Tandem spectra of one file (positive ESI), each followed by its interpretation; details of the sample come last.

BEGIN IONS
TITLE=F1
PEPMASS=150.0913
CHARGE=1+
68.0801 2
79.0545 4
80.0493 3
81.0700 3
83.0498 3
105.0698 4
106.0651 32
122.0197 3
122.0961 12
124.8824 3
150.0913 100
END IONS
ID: The ion is C9H12NO+. Confidence 1.00. Retention 2.9 min.
Chance of each structure for C9H13NO2 [M+H-H2O]+: 5-pyrrol-1-ylpentanoic acid, O=C(O)CCCCn1cccc1, p=16% | other, p=84%
Annotated peaks: 79.0545 = C6H7+ (loss of C3H5NO) | 80.0493 = C5H6N+ (loss of C4H6O) | 81.0700 = C6H9+ (loss of C3H3NO) | 83.0498 = C5H7O+ (loss of C4H5N) | 105.0698 = C8H9+ (loss of CH3NO) | 106.0651 = C7H8N+ (loss of C2H4O) | 122.0961 = C8H12N+ (loss of CO) | 150.0913 = C9H12NO+ (precursor)

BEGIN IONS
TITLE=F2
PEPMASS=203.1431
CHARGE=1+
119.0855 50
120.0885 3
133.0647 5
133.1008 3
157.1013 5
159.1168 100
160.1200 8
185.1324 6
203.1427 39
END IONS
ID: The ion is C14H19O+. Possibly formed in the source. Confidence 0.99. Retention 2.9 min.
Annotated peaks: 119.0855 = C9H11+ (loss of C5H8O) | 133.0647 = C9H9O+ (loss of C5H10) | 157.1013 = C12H13+ (loss of C2H6O) | 159.1168 = C12H15+ (loss of C2H4O) | 185.1324 = C14H17+ (loss of H2O) | 203.1427 = C14H19O+ (precursor)

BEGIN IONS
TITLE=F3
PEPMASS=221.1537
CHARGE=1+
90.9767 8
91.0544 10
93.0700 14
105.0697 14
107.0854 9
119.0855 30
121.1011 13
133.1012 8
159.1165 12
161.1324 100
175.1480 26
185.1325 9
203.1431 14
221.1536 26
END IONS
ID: Likely formula C14H20O2 ([M+H]+, ion C14H21O2+). Confidence 0.82. Retention 3.0 min.
Annotated peaks: 91.0544 = C7H7+ (loss of C7H14O2) | 93.0700 = C7H9+ (loss of C7H12O2) | 105.0697 = C8H9+ (loss of C6H12O2) | 107.0854 = C8H11+ (loss of C6H10O2) | 119.0855 = C9H11+ (loss of C5H10O2) | 121.1011 = C9H13+ (loss of C5H8O2) | 133.1012 = C10H13+ (loss of C4H8O2) | 159.1165 = C12H15+ (loss of C2H6O2) | 161.1324 = C12H17+ (loss of C2H4O2) | 175.1480 = C13H19+ (loss of CH2O2) | 185.1325 = C14H17+ (loss of 2 H2O) | 203.1431 = C14H19O+ (loss of H2O) | 221.1536 = C14H21O2+ (precursor)

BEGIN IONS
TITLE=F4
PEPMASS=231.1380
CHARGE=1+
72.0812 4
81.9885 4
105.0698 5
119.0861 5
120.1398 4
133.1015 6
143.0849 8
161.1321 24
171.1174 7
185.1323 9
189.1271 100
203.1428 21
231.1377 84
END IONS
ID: The ion is C15H19O2+. Confidence 1.00. Retention 3.0 min.
Annotated peaks: 105.0698 = C8H9+ (loss of C7H10O2) | 119.0861 = C9H11+ (loss of C6H8O2) | 133.1015 = C10H13+ (loss of C5H6O2) | 143.0849 = C11H11+ (loss of C4H8O2) | 161.1321 = C12H17+ (loss of C3H2O2) | 171.1174 = C13H15+ (loss of C2H4O2) | 185.1323 = C14H17+ (loss of CH2O2) | 189.1271 = C13H17O+ (loss of C2H2O) | 203.1428 = C14H19O+ (loss of CO) | 231.1377 = C15H19O2+ (precursor)

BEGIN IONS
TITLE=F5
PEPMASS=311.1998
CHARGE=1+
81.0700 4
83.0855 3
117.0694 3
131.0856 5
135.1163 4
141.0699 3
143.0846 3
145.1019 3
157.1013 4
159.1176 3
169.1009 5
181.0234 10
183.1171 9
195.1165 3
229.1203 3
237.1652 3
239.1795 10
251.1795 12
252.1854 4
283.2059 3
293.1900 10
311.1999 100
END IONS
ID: The ion is C21H27O2+. Confidence 1.00. Retention 3.0 min.
Annotated peaks: 81.0700 = C6H9+ | 83.0855 = C6H11+ | 117.0694 = C9H9+ (loss of C12H18O2) | 131.0856 = C10H11+ (loss of C11H16O2) | 135.1163 = C10H15+ (loss of C11H12O2) | 141.0699 = C11H9+ (loss of C10H18O2) | 143.0846 = C11H11+ (loss of C10H16O2) | 145.1019 = C11H13+ (loss of C10H14O2) | 157.1013 = C12H13+ (loss of C9H14O2) | 159.1176 = C12H15+ (loss of C9H12O2) | 169.1009 = C13H13+ (loss of C8H14O2) | 183.1171 = C14H15+ (loss of C7H12O2) | 195.1165 = C15H15+ (loss of C6H12O2) | 239.1795 = C18H23+ (loss of C3H4O2) | 251.1795 = C19H23+ (loss of C2H4O2) | 283.2059 = C20H27O+ (loss of CO) | 293.1900 = C21H25O+ (loss of H2O) | 311.1999 = C21H27O2+ (precursor)

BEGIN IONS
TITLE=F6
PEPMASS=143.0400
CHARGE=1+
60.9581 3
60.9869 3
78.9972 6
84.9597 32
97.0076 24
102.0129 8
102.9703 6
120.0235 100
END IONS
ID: Unassigned. Retention 3.0 min.

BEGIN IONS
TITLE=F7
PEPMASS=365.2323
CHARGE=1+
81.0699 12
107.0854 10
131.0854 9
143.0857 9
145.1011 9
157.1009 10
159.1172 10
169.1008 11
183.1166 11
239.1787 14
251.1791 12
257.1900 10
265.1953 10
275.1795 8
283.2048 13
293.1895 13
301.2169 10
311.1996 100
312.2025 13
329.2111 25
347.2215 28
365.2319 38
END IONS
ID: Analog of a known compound (CC(CCC(=O)O)C1CCC2C3C(=O)C(O)C4CC(O)CCC4(C)C3CCC12C); mass difference -42.0470, -C3H6. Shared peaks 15, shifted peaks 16. Formula C21H32O5, [M+H]+. The scaffold is a hypothesis. Retention 3.0 min.
Annotated peaks: 81.0699 = C6H9+ | 107.0854 = C8H11+ | 131.0854 = C10H11+ | 143.0857 = C11H11+ | 145.1011 = C11H13+ | 157.1009 = C12H13+ | 159.1172 = C12H15+ | 169.1008 = C13H13+ (loss of C8H20O5) | 183.1166 = C14H15+ (loss of C7H18O5) | 239.1787 = C18H23+ (loss of C3H10O5) | 251.1791 = C19H23+ (loss of C2H10O5) | 265.1953 = C20H25+ (loss of CH8O5) | 275.1795 = C21H23+ (loss of H10O5) | 293.1895 = C21H25O+ (loss of H8O4) | 301.2169 = C20H29O2+ (loss of CH2O2 + H2O) | 311.1996 = C21H27O2+ (loss of 3 H2O) | 329.2111 = C21H29O3+ (loss of 2 H2O) | 347.2215 = C21H31O4+ (loss of H2O) | 365.2319 = C21H33O5+ (precursor)

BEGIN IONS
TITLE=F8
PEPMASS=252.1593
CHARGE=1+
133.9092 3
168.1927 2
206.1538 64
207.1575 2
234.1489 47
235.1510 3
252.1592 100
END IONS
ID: Likely formula C14H21NO3 ([M+H]+, ion C14H22NO3+). Confidence 0.93. Retention 3.1 min.
Chance of each structure for C14H21NO3 [M+H]+: CC(C)CC(NCCc1ccc(O)cc1)C(=O)O, p=10% | 8-(5-hydroxy-6-methyl-2-pyridinyl)octanoic acid, Cc1nc(CCCCCCCC(=O)O)ccc1O, p=6% | 2-[(2-hydroxy-2-phenylethyl)amino]-4-methylpentanoic acid, CC(C)CC(NCC(O)c1ccccc1)C(=O)O, p=5% | other, p=79%
Annotated peaks: 206.1538 = C13H20NO+ (loss of CH2O2) | 234.1489 = C14H20NO2+ (loss of H2O) | 252.1592 = C14H22NO3+ (precursor)

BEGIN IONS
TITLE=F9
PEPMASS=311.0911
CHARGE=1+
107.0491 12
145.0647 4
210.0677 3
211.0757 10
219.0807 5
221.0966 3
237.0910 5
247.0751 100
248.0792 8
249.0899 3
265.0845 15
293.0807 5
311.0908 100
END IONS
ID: Likely formula C18H14O5 ([M+H]+, ion C18H15O5+). Confidence 0.97. Retention 3.2 min.
Annotated peaks: 107.0491 = C7H7O+ | 211.0757 = C14H11O2+ (loss of C4H4O3) | 219.0807 = C16H11O+ (loss of C2H4O4) | 237.0910 = C16H13O2+ (loss of C2H2O3) | 247.0751 = C17H11O2+ (loss of CH2O2 + H2O) | 293.0807 = C18H13O4+ (loss of H2O) | 311.0908 = C18H15O5+ (precursor)

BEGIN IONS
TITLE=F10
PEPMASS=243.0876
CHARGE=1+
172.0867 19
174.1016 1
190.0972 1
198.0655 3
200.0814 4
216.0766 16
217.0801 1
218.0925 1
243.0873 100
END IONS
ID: Putatively lumichrome (C12H10N4O2, [M+H]+): Cc1cc2nc3[nH]c(=O)[nH]c(=O)c3nc2cc1C. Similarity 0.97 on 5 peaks. Retention 3.2 min.
Annotated peaks: 172.0867 = C10H10N3+ (loss of C2HNO2) | 198.0655 = C11H8N3O+ (loss of CH3NO) | 200.0814 = C11H10N3O+ (loss of HNCO) | 216.0766 = C11H10N3O2+ (loss of HCN) | 243.0873 = C12H11N4O2+ (precursor)

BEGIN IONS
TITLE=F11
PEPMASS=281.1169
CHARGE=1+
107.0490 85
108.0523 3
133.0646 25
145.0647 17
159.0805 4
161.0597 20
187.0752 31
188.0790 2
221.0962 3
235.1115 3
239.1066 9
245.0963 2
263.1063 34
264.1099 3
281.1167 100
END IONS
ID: The ion is C18H17O3+. Confidence 1.00. Retention 3.3 min.
Annotated peaks: 107.0490 = C7H7O+ (loss of C11H10O2) | 133.0646 = C9H9O+ (loss of C9H8O2) | 145.0647 = C10H9O+ (loss of C8H8O2) | 159.0805 = C11H11O+ (loss of C7H6O2) | 161.0597 = C10H9O2+ (loss of C8H8O) | 187.0752 = C12H11O2+ (loss of C6H6O) | 239.1066 = C16H15O2+ (loss of C2H2O) | 263.1063 = C18H15O2+ (loss of H2O) | 281.1167 = C18H17O3+ (precursor)

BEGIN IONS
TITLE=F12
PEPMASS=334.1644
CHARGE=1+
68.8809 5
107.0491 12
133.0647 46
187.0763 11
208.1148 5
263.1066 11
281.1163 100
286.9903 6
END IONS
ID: Likely formula C18H20O5 ([M+NH4]+, ion C18H24NO5+). Confidence 0.97. Retention 3.3 min.
Chance of each structure for C18H20O5 [M+NH4]+: O=C(O)C(Cc1cccc(O)c1)C(CO)Cc1cccc(O)c1 (in silico), p=20% | other, p=80%
Annotated peaks: 107.0491 = C7H7O+ | 133.0647 = C9H9O+ | 263.1066 = C18H15O2+ (loss of H9NO3) | 281.1163 = C18H17O3+ (loss of 2 H2O + NH3)

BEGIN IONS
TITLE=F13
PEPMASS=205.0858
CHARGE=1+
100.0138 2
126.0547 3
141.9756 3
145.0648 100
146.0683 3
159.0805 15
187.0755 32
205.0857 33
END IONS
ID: The ion is C12H13O3+. Confidence 1.00. Retention 3.3 min.
Annotated peaks: 145.0648 = C10H9O+ (loss of C2H4O2) | 159.0805 = C11H11O+ (loss of CH2O2) | 187.0755 = C12H11O2+ (loss of H2O) | 205.0857 = C12H13O3+ (precursor)

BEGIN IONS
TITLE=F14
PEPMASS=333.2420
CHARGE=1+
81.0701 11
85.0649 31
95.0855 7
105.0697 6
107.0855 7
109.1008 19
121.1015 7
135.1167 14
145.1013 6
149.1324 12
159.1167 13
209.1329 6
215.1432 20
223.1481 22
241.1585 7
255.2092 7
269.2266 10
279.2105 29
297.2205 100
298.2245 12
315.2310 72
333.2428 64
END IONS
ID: C21H32O3, [M+H]+: Alfaxalone or an isomer (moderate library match). CC(=O)C1CCC2C3CCC4CC(O)CCC4(C)C3C(=O)CC12C. Retention 3.3 min.
Annotated peaks: 81.0701 = C6H9+ | 85.0649 = C5H9O+ | 95.0855 = C7H11+ | 105.0697 = C8H9+ | 107.0855 = C8H11+ | 109.1008 = C8H13+ | 121.1015 = C9H13+ | 135.1167 = C10H15+ (loss of C11H18O3) | 145.1013 = C11H13+ (loss of C10H20O3) | 149.1324 = C11H17+ (loss of C10H16O3) | 159.1167 = C12H15+ (loss of C9H18O3) | 215.1432 = C15H19O+ (loss of C6H14O2) | 279.2105 = C21H27+ (loss of 3 H2O) | 297.2205 = C21H29O+ (loss of 2 H2O) | 315.2310 = C21H31O2+ (loss of H2O) | 333.2428 = C21H33O3+ (precursor)

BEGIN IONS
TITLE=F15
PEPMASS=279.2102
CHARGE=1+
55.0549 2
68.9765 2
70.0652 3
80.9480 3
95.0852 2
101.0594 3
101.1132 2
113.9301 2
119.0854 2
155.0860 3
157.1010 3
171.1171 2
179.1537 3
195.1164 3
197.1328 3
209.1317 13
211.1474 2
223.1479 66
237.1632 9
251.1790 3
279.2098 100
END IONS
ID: The ion is C21H27+. This ion alone may not settle the call. Confidence 0.95. Retention 3.3 min.
Annotated peaks: 155.0860 = C12H11+ (loss of C9H16) | 157.1010 = C12H13+ (loss of C9H14) | 197.1328 = C15H17+ (loss of C6H10) | 209.1317 = C16H17+ (loss of C5H10) | 223.1479 = C17H19+ (loss of C4H8) | 237.1632 = C18H21+ (loss of C3H6) | 251.1790 = C19H23+ (loss of C2H4) | 279.2098 = C21H27+ (precursor)

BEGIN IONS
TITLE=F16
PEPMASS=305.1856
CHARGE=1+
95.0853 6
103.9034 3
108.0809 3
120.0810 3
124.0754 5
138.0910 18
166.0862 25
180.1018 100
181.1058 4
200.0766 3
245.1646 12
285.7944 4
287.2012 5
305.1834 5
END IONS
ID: The ion is C17H25N2O3+. Confidence 0.98. Retention 3.3 min.
Annotated peaks: 95.0853 = C7H11+ | 124.0754 = C7H10NO+ (loss of C10H15NO2) | 138.0910 = C8H12NO+ (loss of C9H13NO2) | 166.0862 = C9H12NO2+ (loss of C8H13NO) | 180.1018 = C10H14NO2+ (loss of C7H11NO) | 245.1646 = C15H21N2O+ (loss of C2H4O2) | 305.1834 = C17H25N2O3+ (precursor)

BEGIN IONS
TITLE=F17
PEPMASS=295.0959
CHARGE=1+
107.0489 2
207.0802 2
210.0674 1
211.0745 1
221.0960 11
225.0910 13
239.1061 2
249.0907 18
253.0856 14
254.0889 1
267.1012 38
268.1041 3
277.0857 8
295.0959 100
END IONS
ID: The ion is C18H15O4+. Confidence 1.00. Retention 3.4 min.
Annotated peaks: 107.0489 = C7H7O+ (loss of C11H8O3) | 207.0802 = C15H11O+ (loss of C3H4O3) | 221.0960 = C16H13O+ (loss of C2H2O3) | 225.0910 = C15H13O2+ (loss of C3H2O2) | 239.1061 = C16H15O2+ (loss of C2O2) | 249.0907 = C17H13O2+ (loss of CH2O2) | 253.0856 = C16H13O3+ (loss of C2H2O) | 267.1012 = C17H15O3+ (loss of CO) | 277.0857 = C18H13O3+ (loss of H2O) | 295.0959 = C18H15O4+ (precursor)

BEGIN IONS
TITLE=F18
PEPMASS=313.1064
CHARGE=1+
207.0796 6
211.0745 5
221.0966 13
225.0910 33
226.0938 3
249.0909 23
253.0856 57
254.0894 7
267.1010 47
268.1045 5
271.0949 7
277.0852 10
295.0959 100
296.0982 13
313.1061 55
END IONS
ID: Likely formula C18H16O5 ([M+H]+, ion C18H17O5+). Confidence 0.90. Retention 3.4 min.
Annotated peaks: 207.0796 = C15H11O+ (loss of C3H6O4) | 211.0745 = C14H11O2+ (loss of C4H6O3) | 221.0966 = C16H13O+ (loss of C2H4O4) | 225.0910 = C15H13O2+ (loss of C3H4O3) | 249.0909 = C17H13O2+ (loss of CH2O2 + H2O) | 253.0856 = C16H13O3+ (loss of C2H4O2) | 267.1010 = C17H15O3+ (loss of CH2O2) | 277.0852 = C18H13O3+ (loss of 2 H2O) | 295.0959 = C18H15O4+ (loss of H2O) | 313.1061 = C18H17O5+ (precursor)

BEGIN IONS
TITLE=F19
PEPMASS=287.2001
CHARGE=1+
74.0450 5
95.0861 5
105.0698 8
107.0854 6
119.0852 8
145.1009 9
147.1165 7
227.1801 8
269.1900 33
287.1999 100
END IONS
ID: Likely formula C19H26O2 ([M+H]+, ion C19H27O2+). Confidence 0.79. Retention 3.5 min.
Chance of each structure for C19H28O3 [M+H-H2O]+: 1,2,4,5-Tetrahydrotestolactone, CC12CCC3C(CCC4CC(=O)CCC43C)C1CCC(=O)O2, p=4% | CC1(C)C2=C(CC1O)C1CCC3CC(=O)OCC3(C)C1CC2, p=4% | CC12COC(=O)CC1CC=C1C2CCC2(C)C1CCC2(C)O, p=4% | CC12C(=O)CCC1C1CCC3CC(O)CCC3(C)C1CC2=O, p=3% | other, p=85%
Annotated peaks: 95.0861 = C7H11+ (loss of C12H16O2) | 105.0698 = C8H9+ (loss of C11H18O2) | 107.0854 = C8H11+ (loss of C11H16O2) | 119.0852 = C9H11+ (loss of C10H16O2) | 145.1009 = C11H13+ (loss of C8H14O2) | 147.1165 = C11H15+ (loss of C8H12O2) | 227.1801 = C17H23+ (loss of C2H4O2) | 269.1900 = C19H25O+ (loss of H2O) | 287.1999 = C19H27O2+ (precursor)

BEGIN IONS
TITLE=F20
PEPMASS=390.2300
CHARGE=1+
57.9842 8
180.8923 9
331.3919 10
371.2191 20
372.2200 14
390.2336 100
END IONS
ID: Not annotated. Retention 3.5 min.

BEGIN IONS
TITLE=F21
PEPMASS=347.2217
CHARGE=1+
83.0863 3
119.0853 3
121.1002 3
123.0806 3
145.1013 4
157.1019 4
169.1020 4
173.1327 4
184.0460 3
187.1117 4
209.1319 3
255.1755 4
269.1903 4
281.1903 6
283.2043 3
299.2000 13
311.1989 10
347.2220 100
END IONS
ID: The ion is C21H31O4+. Confidence 0.97. Retention 3.5 min.
Chance of each structure for C21H30O4 [M+H]+: 21-hydroxy-5beta-pregnane-3,11,20-trione, CC12CC(=O)C3C(CCC4CC(=O)CCC43C)C1CCC2C(=O)CO, p=25% | 19-Hydroxydeoxycorticosterone, CC12CCC3C(CCC4=CC(=O)CCC43CO)C1CCC2C(=O)CO, p=12% | CC12OCC34C(O)CC5C(CC=C6CC(O)CCC65C)C3(CCC14)O2, p=8% | other, p=55%
Annotated peaks: 83.0863 = C6H11+ | 119.0853 = C9H11+ | 121.1002 = C9H13+ | 123.0806 = C8H11O+ | 145.1013 = C11H13+ | 157.1019 = C12H13+ (loss of C9H18O4) | 173.1327 = C13H17+ (loss of C8H14O4) | 187.1117 = C13H15O+ (loss of C8H16O3) | 269.1903 = C19H25O+ (loss of C2H6O3) | 281.1903 = C20H25O+ (loss of CH6O3) | 283.2043 = C20H27O+ (loss of CH2O2 + H2O) | 299.2000 = C20H27O2+ (loss of CH4O2) | 347.2220 = C21H31O4+ (precursor)

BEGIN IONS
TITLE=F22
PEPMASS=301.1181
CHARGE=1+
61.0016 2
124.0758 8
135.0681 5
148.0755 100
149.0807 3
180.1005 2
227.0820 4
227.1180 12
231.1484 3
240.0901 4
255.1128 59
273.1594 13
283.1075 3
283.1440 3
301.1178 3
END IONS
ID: Likely formula C16H16N2O4 ([M+H]+, ion C16H17N2O4+). Confidence 0.89. Retention 3.5 min.
Annotated peaks: 124.0758 = C7H10NO+ (loss of C9H7NO3) | 148.0755 = C9H10NO+ (loss of C7H7NO3) | 227.1180 = C14H15N2O+ (loss of C2H2O3) | 255.1128 = C15H15N2O2+ (loss of CH2O2) | 301.1178 = C16H17N2O4+ (precursor)

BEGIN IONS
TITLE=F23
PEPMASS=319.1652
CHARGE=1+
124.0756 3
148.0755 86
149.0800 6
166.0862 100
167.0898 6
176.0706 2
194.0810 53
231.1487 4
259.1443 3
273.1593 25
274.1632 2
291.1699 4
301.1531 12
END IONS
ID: Likely formula C17H22N2O4 ([M+H]+, ion C17H23N2O4+). Confidence 0.96. Retention 3.5 min.
Annotated peaks: 148.0755 = C9H10NO+ (loss of C8H13NO3) | 166.0862 = C9H12NO2+ (loss of C8H11NO2) | 194.0810 = C10H12NO3+ (loss of C7H11NO) | 273.1593 = C16H21N2O2+ (loss of CH2O2) | 291.1699 = C16H23N2O3+ (loss of CO)

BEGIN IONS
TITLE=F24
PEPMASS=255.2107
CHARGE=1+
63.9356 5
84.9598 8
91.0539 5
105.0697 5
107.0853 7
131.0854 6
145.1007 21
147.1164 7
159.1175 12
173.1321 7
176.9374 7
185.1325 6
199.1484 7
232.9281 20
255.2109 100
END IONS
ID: The ion is C19H27+. Class: Steroids and steroid derivatives. Confidence 1.00. Retention 3.5 min.
Chance of each structure for C19H30O2 [M+H-2H2O]+: CC12CCC3C(CCC4CC(O)CCC43C)C1=CCC2O, p=13% | CC12C=CCC1C1C(O)CC3CC(O)CCC3(C)C1CC2, p=6% | other, p=81%
Annotated peaks: 91.0539 = C7H7+ (loss of C12H20) | 105.0697 = C8H9+ (loss of C11H18) | 107.0853 = C8H11+ (loss of C11H16) | 131.0854 = C10H11+ (loss of C9H16) | 145.1007 = C11H13+ (loss of C8H14) | 147.1164 = C11H15+ (loss of C8H12) | 159.1175 = C12H15+ (loss of C7H12) | 173.1321 = C13H17+ (loss of C6H10) | 185.1325 = C14H17+ (loss of C5H10) | 199.1484 = C15H19+ (loss of C4H8) | 255.2109 = C19H27+ (precursor)

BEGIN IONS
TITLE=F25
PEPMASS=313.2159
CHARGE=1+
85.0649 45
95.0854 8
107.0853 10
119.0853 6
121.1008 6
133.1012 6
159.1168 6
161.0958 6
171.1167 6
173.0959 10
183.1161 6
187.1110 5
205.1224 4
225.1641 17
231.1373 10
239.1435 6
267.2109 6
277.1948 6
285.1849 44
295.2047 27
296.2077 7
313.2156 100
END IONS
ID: The ion is C21H29O2+. Confidence 1.00. Retention 3.6 min.
Annotated peaks: 85.0649 = C5H9O+ | 95.0854 = C7H11+ | 107.0853 = C8H11+ | 119.0853 = C9H11+ (loss of C12H18O2) | 121.1008 = C9H13+ (loss of C12H16O2) | 133.1012 = C10H13+ (loss of C11H16O2) | 159.1168 = C12H15+ (loss of C9H14O2) | 161.0958 = C11H13O+ (loss of C10H16O) | 171.1167 = C13H15+ (loss of C8H14O2) | 173.0959 = C12H13O+ (loss of C9H16O) | 183.1161 = C14H15+ (loss of C7H14O2) | 187.1110 = C13H15O+ (loss of C8H14O) | 205.1224 = C13H17O2+ (loss of C8H12) | 225.1641 = C17H21+ (loss of C4H8O2) | 231.1373 = C15H19O2+ (loss of C6H10) | 239.1435 = C17H19O+ (loss of C4H10O) | 267.2109 = C20H27+ (loss of CH2O2) | 277.1948 = C21H25+ (loss of 2 H2O) | 285.1849 = C19H25O2+ (loss of C2H4) | 295.2047 = C21H27O+ (loss of H2O) | 313.2156 = C21H29O2+ (precursor)

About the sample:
Species: Rattus
Mass spectrometer: Q Exactive
Preparation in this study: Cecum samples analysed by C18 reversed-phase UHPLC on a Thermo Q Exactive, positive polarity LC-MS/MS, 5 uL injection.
Material: cecum
Method: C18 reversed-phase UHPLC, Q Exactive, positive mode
Project: SEED - Rat Cecum
MassIVE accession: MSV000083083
